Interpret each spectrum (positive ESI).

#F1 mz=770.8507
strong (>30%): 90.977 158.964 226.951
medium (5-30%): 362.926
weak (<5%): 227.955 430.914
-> Unassigned. Observed at 8.2 min.

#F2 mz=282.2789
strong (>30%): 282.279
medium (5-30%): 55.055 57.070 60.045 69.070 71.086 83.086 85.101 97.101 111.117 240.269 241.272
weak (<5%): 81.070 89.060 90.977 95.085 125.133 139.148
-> Composition C18H36NO+; not identified further. Confidence 1.00. Observed at 8.3 min.
Assigned peaks: 282.279 precursor; 240.269 C16H34N+ loss of C2H2O; 139.148 C10H19+; 125.133 C9H17+; 111.117 C8H15+; 97.101 C7H13+; 95.085 C7H11+; 85.101 C6H13+; 83.086 C6H11+; 81.070 C6H9+; 71.086 C5H11+; 69.070 C5H9+; 60.045 C2H6NO+; 57.070 C4H9+; 55.055 C4H7+
Structure candidates, most likely first: N-[(E)-hexadec-2-enyl]acetamide, CCCCCCCCCCCCCC=CCNC(C)=O as [M+H]+ 44%; N-[(2S,3R)-3-hydroxyhexadecan-2-yl]acetamide, CCCCCCCCCCCCCC(O)C(C)NC(C)=O as [M+H-H2O]+ 8%; none of these 48%

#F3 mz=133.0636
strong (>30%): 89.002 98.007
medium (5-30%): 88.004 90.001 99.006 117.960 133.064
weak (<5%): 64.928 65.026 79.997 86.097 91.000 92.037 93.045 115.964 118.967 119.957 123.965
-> Unknown. Observed at 8.3 min.

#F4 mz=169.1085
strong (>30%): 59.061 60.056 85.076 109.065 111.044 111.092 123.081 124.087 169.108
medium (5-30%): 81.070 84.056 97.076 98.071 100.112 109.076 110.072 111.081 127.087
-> Tentative composition C7H13N4O+. Confidence 0.80. Observed at 8.3 min.
Assigned peaks: 169.108 precursor; 127.087 C6H11N2O+ loss of CH2N2; 124.087 C6H10N3+ loss of CH3NO; 111.092 C6H11N2+ loss of CH2N2O; 110.072 C5H8N3+ loss of C2H5NO; 109.076 C6H9N2+ loss of CH4N2O; 98.071 C4H8N3+ loss of C3H5NO; 97.076 C5H9N2+ loss of C2H4N2O; 85.076 C4H9N2+ loss of C3H4N2O; 84.056 C3H6N3+ loss of C4H7NO; 59.061 C2H7N2+
